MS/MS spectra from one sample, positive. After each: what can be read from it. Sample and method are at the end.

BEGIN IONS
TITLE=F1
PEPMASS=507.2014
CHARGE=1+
271.096 100 C16H15O4+
137.060 50 C8H9O2+
151.075 33 C9H11O2+
149.096 30 C10H13O+
177.091 18 C11H13O2+
247.096 16 C14H15O4+
165.091 11 C10H13O2+
203.107 11 C13H15O2+
369.170 7 C22H25O5+
189.091 7 C12H13O2+
END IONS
Ion formula C29H31O8+; adduct and structure open. Possibly formed in the source. RT = 5.6 min

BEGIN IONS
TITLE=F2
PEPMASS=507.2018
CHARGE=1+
271.096 100 C16H15O4+
137.060 54 C8H9O2+
151.075 36 C9H11O2+
149.096 32 C10H13O+
247.097 19 C14H15O4+
177.091 18 C11H13O2+
165.091 11 C10H13O2+
285.111 10 C17H17O4+
203.106 10 C13H15O2+
337.142 8 C21H21O4+
END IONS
Ion formula C29H31O8+; adduct and structure open. Possibly formed in the source. RT = 5.7 min

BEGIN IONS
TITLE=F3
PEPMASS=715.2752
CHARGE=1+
137.060 100 C8H9O2+
475.175 29 C28H27O7+
697.266 27 C40H41O11+ (H2O lost)
561.213 26 C32H33O9+
679.251 23 C40H39O10+ (2 H2O lost)
271.097 12 C16H15O4+
297.112 12 C18H17O4+
163.075 11 C10H11O2+
493.182 10
457.166 10 C28H25O6+
END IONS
Likely formula C40H42O12 ([M+H]+, ion C40H43O12+). Class: Furanoid lignans. RT = 5.6 min

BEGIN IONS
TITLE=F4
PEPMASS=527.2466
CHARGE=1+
527.246 100 C24H40NaO11+ (precursor)
483.256 36 C23H40NaO9+ (CO2 lost)
509.236 24 C24H38NaO10+ (H2O lost)
465.246 10 C23H38NaO8+ (CH2O3 lost)
279.193 8 C15H28NaO3+
441.246 8 C21H38NaO8+ (C3H2O3 lost)
423.235 2 C21H36NaO7+
289.053 2 C9H14NaO9+
261.183 2 C15H26NaO2+
321.203 1
END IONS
Likely formula C24H40O11 ([M+Na]+, ion C24H40NaO11+). RT = 5.5 min

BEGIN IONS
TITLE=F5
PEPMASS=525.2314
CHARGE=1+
525.232 100 C24H38NaO11+ (precursor)
481.241 20 C23H38NaO9+ (CO2 lost)
289.053 19 C9H14NaO9+
287.037 12 C9H12NaO9+
507.221 7 C24H36NaO10+ (H2O lost)
277.177 6 C15H26NaO3+
439.231 2 C21H36NaO8+ (C3H2O3 lost)
243.047 2 C8H12NaO7+
463.229 2 C23H36NaO8+ (CH2O3 lost)
137.060 2 C8H9O2+
END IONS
Likely formula C24H38O11 ([M+Na]+, ion C24H38NaO11+). RT = 5.5 min

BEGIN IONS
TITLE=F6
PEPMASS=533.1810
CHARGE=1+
151.075 100 C9H11O2+
297.076 100 C17H13O5+
533.180 51 C30H29O9+ (precursor)
491.171 26 C28H27O8+ (C2H2O lost)
257.081 23 C15H13O4+
515.170 16 C30H27O8+ (H2O lost)
177.091 11 C11H13O2+
311.091 7 C18H15O5+
323.091 7 C19H15O5+
497.159 6 C30H25O7+ (2 H2O lost)
END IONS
Likely formula C30H28O9 ([M+H]+, ion C30H29O9+). RT = 5.6 min

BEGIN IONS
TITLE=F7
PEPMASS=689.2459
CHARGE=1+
436.186 100 C24H26N3O5+
418.176 59 C24H24N3O4+
204.029 37 C10H6NO4+
222.040 27 C10H8NO5+
639.211 25 C34H31N4O9+ (CH6O2 lost)
376.166 21 C22H22N3O3+
611.209 19 C30H33N3O11+•
593.202 18
236.055 13 C11H10NO5+
462.165 11 C25H24N3O6+
END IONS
Likely formula C35H36N4O11 ([M+H]+, ion C35H37N4O11+). Class: Tetrapyrroles and derivatives. RT = 5.7 min

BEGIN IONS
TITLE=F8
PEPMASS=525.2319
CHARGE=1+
525.232 100 C24H38NaO11+ (precursor)
481.241 42 C23H38NaO9+ (CO2 lost)
507.221 24 C24H36NaO10+ (H2O lost)
289.053 12 C9H14NaO9+
463.231 9 C23H36NaO8+ (CH2O3 lost)
277.178 8 C15H26NaO3+
439.235 7 C23H35O8+ (CH3NaO3 lost)
259.167 2 C15H24NaO2+
271.096 2 C16H15O4+
421.222 2 C23H33O7+
END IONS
Likely formula C24H38O11 ([M+Na]+, ion C24H38NaO11+). RT = 5.6 min

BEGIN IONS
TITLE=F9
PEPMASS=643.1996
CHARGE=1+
643.200 100 C30H36NaO14+ (precursor)
599.210 81 C29H36NaO12+ (CO2 lost)
395.147 63 C21H24NaO6+
557.199 30 C27H34NaO11+ (C3H2O3 lost)
539.188 3
271.042 2
557.112 1
143.133 1
288.956 1
278.265 1
END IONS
Likely formula C30H36O14 ([M+Na]+, ion C30H36NaO14+). RT = 5.6 min.
Structure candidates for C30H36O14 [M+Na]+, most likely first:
  COc1ccc(CC2COC(=O)C2Cc2ccc(OC3OC(COC(=O)CC(=O)O)C(O)C(O)C3O)c(OC)c2)cc1OC (in silico) 0.07
  COc1ccc(CC2C(=O)OCC2Cc2ccc(OC3OC(COC(=O)CC(=O)O)C(O)C(O)C3O)c(OC)c2)cc1OC (in silico) 0.04
  not listed 0.89

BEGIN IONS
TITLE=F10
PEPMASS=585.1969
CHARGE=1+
151.075 100 C9H11O2+
463.176 76 C27H27O7+
227.070 72 C14H11O3+
481.186 49 C27H29O8+
177.091 26 C11H13O2+
111.044 26 C6H7O2+
245.081 24 C14H13O4+
137.059 17 C8H9O2+
203.070 13 C12H11O3+
399.145 13 C22H23O7+
END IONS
Ion formula C30H33O12+; adduct and structure open. RT = 5.6 min

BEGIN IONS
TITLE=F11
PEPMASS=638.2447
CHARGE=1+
137.060 100 C8H9O2+
355.154 100 C21H23O5+
373.165 99 C21H25O6+
305.117 38 C20H17O3+
127.039 33 C6H7O3+
323.128 28 C20H19O4+
337.143 23 C21H21O4+
85.029 22 C4H5O2+
237.112 21 C13H17O4+
109.029 21 C6H5O2+
END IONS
Likely formula C30H36O14 ([M+NH4]+, ion C30H40NO14+). RT = 5.6 min.
Structure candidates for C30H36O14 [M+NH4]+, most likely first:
  COc1ccc(CC2COC(=O)C2Cc2ccc(OC3OC(COC(=O)CC(=O)O)C(O)C(O)C3O)c(OC)c2)cc1OC (in silico) 0.14
  not listed 0.86

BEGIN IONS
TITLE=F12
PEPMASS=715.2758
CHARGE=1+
137.060 100 C8H9O2+
561.212 22 C32H33O9+
697.262 20 C40H41O11+ (H2O lost)
679.258 17 C40H39O10+ (2 H2O lost)
475.174 15 C28H27O7+
543.198 11
321.113 7 C20H17O4+
579.220 7 C32H35O10+
661.245 7 C40H37O9+ (3 H2O lost)
715.275 6 C40H43O12+ (precursor)
END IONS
Likely formula C40H42O12 ([M+H]+, ion C40H43O12+). Class: Furanoid lignans. RT = 5.7 min

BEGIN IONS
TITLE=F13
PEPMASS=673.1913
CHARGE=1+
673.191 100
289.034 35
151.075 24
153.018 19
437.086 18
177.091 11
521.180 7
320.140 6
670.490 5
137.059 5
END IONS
No confident match or formula. RT = 5.6 min

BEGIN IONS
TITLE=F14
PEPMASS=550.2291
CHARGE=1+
137.060 100 C8H9O2+
355.154 68 C21H23O5+
373.165 56 C21H25O6+
305.117 42
323.128 26 C20H19O4+
337.143 23 C21H21O4+
237.112 17 C13H17O4+
177.091 16 C11H13O2+
151.075 15 C9H11O2+
97.029 12 C5H5O2+
END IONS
Likely formula C27H32O11 ([M+NH4]+, ion C27H36NO11+). Class: Lignan glycosides. RT = 5.7 min

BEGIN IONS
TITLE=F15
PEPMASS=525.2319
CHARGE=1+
525.233 100 C24H38NaO11+ (precursor)
481.241 45 C23H38NaO9+ (CO2 lost)
507.220 29 C24H36NaO10+ (H2O lost)
463.230 12 C23H36NaO8+ (CH2O3 lost)
277.177 9 C15H26NaO3+
439.233 6 C23H35O8+ (CH3NaO3 lost)
289.053 5 C9H14NaO9+
259.168 2 C15H24NaO2+
295.074 2
271.097 2 C16H15O4+
END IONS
Likely formula C24H38O11 ([M+Na]+, ion C24H38NaO11+). RT = 5.6 min

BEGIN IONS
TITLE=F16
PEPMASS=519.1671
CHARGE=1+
297.076 100 C17H13O5+
137.060 50 C8H9O2+
501.154 37 C29H25O8+ (H2O lost)
519.160 29 C29H27O9+ (precursor)
163.076 16 C10H11O2+
299.062 11
477.154 10 C27H25O8+ (C2H2O lost)
473.161 9 C28H25O7+ (CH2O2 lost)
131.049 7 C9H7O+
269.081 6 C16H13O4+
END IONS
Likely formula C29H26O9 ([M+H]+, ion C29H27O9+). RT = 5.7 min

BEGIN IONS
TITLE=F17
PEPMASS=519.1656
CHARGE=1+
297.076 100 C17H13O5+
137.060 52 C8H9O2+
519.164 36 C29H27O9+ (precursor)
501.154 34 C29H25O8+ (H2O lost)
163.075 13 C10H11O2+
299.061 9
175.076 8 C11H11O2+
473.160 8 C28H25O7+ (CH2O2 lost)
483.146 7 C29H23O7+ (2 H2O lost)
299.093 7 C17H15O5+
END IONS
Likely formula C29H26O9 ([M+H]+, ion C29H27O9+). RT = 5.6 min

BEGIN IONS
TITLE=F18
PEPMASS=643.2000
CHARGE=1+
643.200 100 C30H36NaO14+ (precursor)
599.210 75 C29H36NaO12+ (CO2 lost)
395.147 57 C21H24NaO6+
557.200 20 C27H34NaO11+ (C3H2O3 lost)
167.071 5 C9H11O3+
616.462 4
271.045 4 C11H11O8+
537.456 4
462.824 4
322.341 3
END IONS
Likely formula C30H36O14 ([M+Na]+, ion C30H36NaO14+). RT = 5.6 min.
Structure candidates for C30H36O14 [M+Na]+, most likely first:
  COc1ccc(CC2COC(=O)C2Cc2ccc(OC3OC(COC(=O)CC(=O)O)C(O)C(O)C3O)c(OC)c2)cc1OC (in silico) 0.07
  COc1ccc(CC2C(=O)OCC2Cc2ccc(OC3OC(COC(=O)CC(=O)O)C(O)C(O)C3O)c(OC)c2)cc1OC (in silico) 0.04
  not listed 0.89

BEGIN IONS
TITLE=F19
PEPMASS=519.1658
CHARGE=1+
297.076 100 C17H13O5+
137.060 53 C8H9O2+
519.164 38 C29H27O9+ (precursor)
501.153 23 C29H25O8+ (H2O lost)
483.144 10 C29H23O7+ (2 H2O lost)
163.075 9 C10H11O2+
299.091 7 C17H15O5+
365.103 7 C21H17O6+
323.092 7 C19H15O5+
175.075 6 C11H11O2+
END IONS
Ion formula C29H27O9+; adduct and structure open. RT = 5.6 min

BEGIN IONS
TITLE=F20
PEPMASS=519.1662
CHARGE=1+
297.076 100 C17H13O5+
519.165 41 C29H27O9+ (precursor)
137.060 34 C8H9O2+
501.154 23 C29H25O8+ (H2O lost)
163.076 8 C10H11O2+
483.145 6 C29H23O7+ (2 H2O lost)
131.049 5 C9H7O+
477.153 5 C27H25O8+ (C2H2O lost)
455.151 4 C28H23O6+ (CH2O2 + H2O lost)
175.075 4 C11H11O2+
END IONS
Likely formula C29H26O9 ([M+H]+, ion C29H27O9+). RT = 5.5 min

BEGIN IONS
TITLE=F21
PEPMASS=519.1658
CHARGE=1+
297.076 100 C17H13O5+
519.165 44 C29H27O9+ (precursor)
137.060 31 C8H9O2+
501.155 21 C29H25O8+ (H2O lost)
163.075 8 C10H11O2+
483.142 6 C29H23O7+ (2 H2O lost)
299.092 5 C17H15O5+
365.102 5 C21H17O6+
131.049 5 C9H7O+
473.160 4 C28H25O7+ (CH2O2 lost)
END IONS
Likely formula C29H26O9 ([M+H]+, ion C29H27O9+). RT = 5.5 min

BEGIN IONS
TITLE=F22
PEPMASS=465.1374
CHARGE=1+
465.137 100 C20H26NaO11+ (precursor)
421.147 55 C19H26NaO9+ (CO2 lost)
217.083 22 C11H14NaO3+
216.076 15 C11H13NaO3+•
303.050 10
379.138 8 C17H24NaO8+ (C3H2O3 lost)
271.042 8 C9H12NaO8+
227.053 4 C8H12NaO6+
361.125 2
403.135 2
END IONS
Likely formula C20H26O11 ([M+Na]+, ion C20H26NaO11+). RT = 5.5 min.
Structure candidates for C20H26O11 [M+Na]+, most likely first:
  CC=Cc1cc(OC)c(OC2OC(COC(=O)CC(=O)O)C(O)C(O)C2O)c(OC)c1 (in silico) 0.18
  not listed 0.82

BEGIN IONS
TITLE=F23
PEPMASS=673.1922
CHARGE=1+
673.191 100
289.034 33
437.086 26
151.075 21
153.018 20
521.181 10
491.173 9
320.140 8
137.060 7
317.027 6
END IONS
Unassigned. RT = 5.6 min

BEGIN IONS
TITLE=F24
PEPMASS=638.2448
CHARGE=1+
355.154 100 C21H23O5+
373.165 94 C21H25O6+
137.060 67 C8H9O2+
151.075 30 C9H11O2+
305.117 29 C20H17O3+
127.039 27 C6H7O3+
337.143 24 C21H21O4+
323.128 20 C20H19O4+
109.029 16 C6H5O2+
85.029 16 C4H5O2+
END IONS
Likely formula C30H36O14 ([M+NH4]+, ion C30H40NO14+). RT = 5.6 min.
Structure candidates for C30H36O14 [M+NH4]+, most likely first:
  COc1ccc(CC2COC(=O)C2Cc2ccc(OC3OC(COC(=O)CC(=O)O)C(O)C(O)C3O)c(OC)c2)cc1OC (in silico) 0.14
  not listed 0.86

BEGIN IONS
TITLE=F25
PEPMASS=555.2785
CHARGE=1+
555.277 100 C26H44NaO11+ (precursor)
333.079 44 C11H18NaO10+
335.095 23 C11H20NaO10+
471.219 2 C21H36NaO10+ (C5H8O lost)
END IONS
Likely formula C26H44O11 ([M+Na]+, ion C26H44NaO11+). Class: Prenol lipids. RT = 5.5 min

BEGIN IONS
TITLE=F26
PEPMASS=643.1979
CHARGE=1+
643.199 100 C30H36NaO14+ (precursor)
599.210 84 C29H36NaO12+ (CO2 lost)
395.146 70 C21H24NaO6+
557.200 31 C27H34NaO11+ (C3H2O3 lost)
271.043 2
581.196 2
459.866 2
227.052 1
494.263 1
180.132 1
END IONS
Likely formula C30H36O14 ([M+Na]+, ion C30H36NaO14+). RT = 5.6 min.
Structure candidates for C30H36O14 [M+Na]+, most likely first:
  COc1ccc(CC2COC(=O)C2Cc2ccc(OC3OC(COC(=O)CC(=O)O)C(O)C(O)C3O)c(OC)c2)cc1OC (in silico) 0.07
  COc1ccc(CC2C(=O)OCC2Cc2ccc(OC3OC(COC(=O)CC(=O)O)C(O)C(O)C3O)c(OC)c2)cc1OC (in silico) 0.04
  not listed 0.89

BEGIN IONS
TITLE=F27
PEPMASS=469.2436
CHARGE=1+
81.070 100 C6H9+
203.180 64 C15H23+
95.086 42 C7H11+
147.117 42 C11H15+
109.101 38 C8H13+
159.117 33 C12H15+
121.101 28 C9H13+
135.117 27 C10H15+
469.242 26 C24H37O9+ (precursor)
451.234 25 C24H35O8+ (H2O lost)
END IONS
Tentative composition C24H37O9+. RT = 5.5 min

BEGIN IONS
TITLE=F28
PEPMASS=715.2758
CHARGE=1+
137.060 100 C8H9O2+
697.268 28 C40H41O11+ (H2O lost)
177.054 26 C10H9O3+
475.176 17 C28H27O7+
679.257 16 C40H39O10+ (2 H2O lost)
561.211 15 C32H33O9+
151.076 11 C9H11O2+
715.271 10 C40H43O12+ (precursor)
179.070 9 C10H11O3+
291.102 9 C19H15O3+
END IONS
Likely formula C40H42O12 ([M+H]+, ion C40H43O12+). Class: Furanoid lignans. RT = 5.7 min

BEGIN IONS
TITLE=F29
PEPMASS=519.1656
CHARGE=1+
297.076 100 C17H13O5+
519.165 47 C29H27O9+ (precursor)
137.060 47 C8H9O2+
501.154 22 C29H25O8+ (H2O lost)
299.091 11 C17H15O5+
483.143 10 C29H23O7+ (2 H2O lost)
323.091 8 C19H15O5+
365.102 8 C21H17O6+
305.081 6 C19H13O4+
175.076 6 C11H11O2+
END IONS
Likely formula C29H26O9 ([M+H]+, ion C29H27O9+). RT = 5.6 min

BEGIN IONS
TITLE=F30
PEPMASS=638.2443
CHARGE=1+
137.060 100 C8H9O2+
355.154 87 C21H23O5+
373.165 80 C21H25O6+
305.117 42 C20H17O3+
323.128 32 C20H19O4+
337.143 24 C21H21O4+
237.112 23 C13H17O4+
177.091 14 C11H13O2+
295.133 12 C19H19O3+
151.075 11 C9H11O2+
END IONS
Likely formula C30H36O14 ([M+NH4]+, ion C30H40NO14+). RT = 5.7 min.
Structure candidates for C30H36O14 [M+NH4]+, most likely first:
  COc1ccc(CC2COC(=O)C2Cc2ccc(OC3OC(COC(=O)CC(=O)O)C(O)C(O)C3O)c(OC)c2)cc1OC (in silico) 0.14
  not listed 0.86

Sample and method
Sample origin: Forsythia
MS platform: Orbitrap Fusion
Study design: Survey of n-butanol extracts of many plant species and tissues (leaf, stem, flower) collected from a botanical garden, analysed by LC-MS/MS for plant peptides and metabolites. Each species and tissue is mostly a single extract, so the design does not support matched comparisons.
Setting: botanical garden, adult live plants
Material: stem
Data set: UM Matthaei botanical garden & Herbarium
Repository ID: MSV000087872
